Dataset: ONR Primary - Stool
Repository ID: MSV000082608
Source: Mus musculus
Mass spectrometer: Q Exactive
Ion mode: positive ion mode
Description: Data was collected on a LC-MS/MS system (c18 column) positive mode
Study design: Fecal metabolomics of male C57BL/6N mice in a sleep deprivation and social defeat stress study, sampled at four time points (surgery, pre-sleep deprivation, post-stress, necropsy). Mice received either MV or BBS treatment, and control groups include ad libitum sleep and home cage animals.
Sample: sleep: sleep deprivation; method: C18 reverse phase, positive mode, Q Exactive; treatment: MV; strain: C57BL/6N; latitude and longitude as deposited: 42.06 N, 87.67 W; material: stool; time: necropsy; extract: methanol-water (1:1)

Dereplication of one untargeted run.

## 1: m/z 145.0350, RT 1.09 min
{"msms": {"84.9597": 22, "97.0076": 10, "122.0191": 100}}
No annotation.

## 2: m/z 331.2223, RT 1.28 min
{"msms": {"63.9105": 5, "76.9152": 4, "84.0808": [100, "C5H10N+"], "130.0860": [90, "C6H12NO2+"], "167.1968": 4, "184.1332": [6, "C10H18NO2+ loss of C6H13NO3"], "197.8772": 6, "268.1901": [31, "C15H26NO3+ loss of CH5NO2"], "331.2237": [54, "C16H31N2O5+ (precursor)"]}}
Likely formula C16H30N2O5 ([M+H]+, ion C16H31N2O5+). Class: Carboxylic acids and derivatives.
Possible structures for C16H30N2O5 [M+H]+ (probability): 0.12 NC(CCCCNC(=O)CCCCCCCCC(=O)O)C(=O)O (in silico) | 0.07 NCCCCC(NC(=O)CCCCCCCCC(=O)O)C(=O)O (in silico) | 0.81 none of these

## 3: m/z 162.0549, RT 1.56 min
{"msms": {"84.9597": 1, "89.0384": [1, "C7H5+ loss of C2H3NO2"], "106.0651": [1, "C7H8N+ loss of C2O2"], "116.0493": [7, "C8H6N+ loss of CH2O2"], "134.0599": [10, "C8H8NO+ loss of CO"], "139.9821": 1, "144.0443": [10, "C9H6NO+ loss of H2O"], "145.0475": 1, "162.0549": [100, "C9H8NO2+ (precursor)"]}}
Likely formula C9H7NO2 ([M+H]+, ion C9H8NO2+). Class: Quinolines and derivatives.
Possible structures for C9H7NO2 [M+H]+ (probability): 0.06 Quinoline-4,8-diol, Oc1ccnc2c(O)cccc12 | 0.05 quinoline-2,6-diol, Oc1ccc2nc(O)ccc2c1 | 0.04 1,5-isoquinolinediol, O=c1[nH]ccc2c(O)cccc12 | 0.04 4,6-Dihydroxyquinoline, O=c1cc[nH]c2ccc(O)cc12 | 0.81 none of these

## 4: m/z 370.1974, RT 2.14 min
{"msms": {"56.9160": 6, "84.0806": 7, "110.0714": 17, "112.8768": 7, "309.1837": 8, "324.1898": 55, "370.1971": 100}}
Unassigned.

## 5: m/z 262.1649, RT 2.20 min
{"msms": {"70.0653": [7, "C4H8N+ loss of C8H16O5"], "84.0811": [4, "C5H10N+ loss of C7H14O5"], "88.0393": [10, "C3H6NO2+ loss of C9H18O3"], "100.9493": 5, "116.0706": [43, "C5H10NO2+ loss of C7H14O3"], "120.0811": [48, "C8H10N+ loss of C4H14O5"], "166.1218": [4, "C10H16NO+ loss of C2H8O4"], "182.1543": [17, "C11H20NO+ loss of CH4O4"], "184.1330": [100, "C10H18NO2+ loss of C2H6O3"], "199.0167": 5, "202.1436": [4, "C10H20NO3+ loss of C2H4O2"], "202.7991": 4, "226.1438": [22, "C12H20NO3+ loss of 2 H2O"], "262.1645": [26, "C12H24NO5+ (precursor)"]}}
Likely formula C12H23NO5 ([M+H]+, ion C12H24NO5+).

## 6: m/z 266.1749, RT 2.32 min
{"msms": {"67.0178": [2, "C4H3O+ loss of C11H21NO2"], "84.0809": [4, "C5H10N+ loss of C10H14O3"], "101.0596": [3, "C5H9O2+ loss of C10H15NO"], "166.1222": [20, "C10H16NO+ loss of C5H8O2"], "204.1382": [12, "C13H18NO+ loss of C2H6O2"], "266.1748": [100, "C15H24NO3+ (precursor)"]}}
Composition C15H24NO3+; not identified further.

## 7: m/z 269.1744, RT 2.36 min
{"msms": {"81.0699": [32, "C6H9+ loss of C9H16O4"], "93.0698": [30, "C7H9+ loss of C8H16O4"], "95.0855": [33, "C7H11+ loss of C8H14O4"], "107.0854": [29, "C8H11+ loss of C7H14O4"], "109.1010": [26, "C8H13+ loss of C7H12O4"], "133.1010": [31, "C10H13+ loss of C5H12O4"], "135.0802": [44, "C9H11O+ loss of C6H14O3"], "151.1116": [31, "C10H15O+ loss of C5H10O3"], "173.1323": [33, "C13H17+ loss of C2H8O4"], "175.1116": [23, "C12H15O+ loss of C3H10O3"], "179.1063": [45, "C11H15O2+ loss of C4H10O2"], "187.1479": [26, "C14H19+ loss of CH6O4"], "191.1428": [40, "C13H19O+ loss of C2H6O3"], "193.1220": [30, "C12H17O2+ loss of C3H8O2"], "215.1429": [32, "C15H19O+ loss of 3 H2O"], "233.1534": [74, "C15H21O2+ loss of 2 H2O"], "251.1640": [35, "C15H23O3+ loss of H2O"], "269.1739": [100, "C15H25O4+ (precursor)"]}}
Likely formula C15H24O4 ([M+H]+, ion C15H25O4+).
Possible structures for C15H24O4 [M+H]+ (probability): 0.08 Deoxydihydro-artemisinin, CC1CCC2C(C)C(O)OC3OC4(C)CCC1C32O4 | 0.03 CC1CCC2C(C)COC3OC4(C)CCC1C32OO4 | 0.89 none of these

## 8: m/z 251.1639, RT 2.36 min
{"msms": {"81.0701": [33, "C6H9+ loss of C9H14O3"], "93.0697": [20, "C7H9+ loss of C8H14O3"], "107.0854": [25, "C8H11+ loss of C7H12O3"], "109.0648": [33, "C7H9O+ loss of C8H14O2"], "119.0852": [11, "C9H11+ loss of C6H12O3"], "121.1016": [15, "C9H13+ loss of C6H10O3"], "133.1012": [20, "C10H13+ loss of C5H10O3"], "145.1010": [12, "C11H13+ loss of C4H10O3"], "147.1166": [23, "C11H15+ loss of C4H8O3"], "149.0971": 14, "173.1324": [27, "C13H17+ loss of C2H6O3"], "187.1481": [23, "C14H19+ loss of CH2O2 + H2O"], "191.1427": [34, "C13H19O+ loss of C2H4O2"], "193.1213": [11, "C12H17O2+ loss of C3H6O"], "205.1584": [27, "C14H21O+ loss of CH2O2"], "207.1378": [33, "C13H19O2+ loss of C2H4O"], "233.1537": [44, "C15H21O2+ loss of H2O"], "251.1636": [100, "C15H23O3+ (precursor)"]}}
Composition C15H23O3+; not identified further.
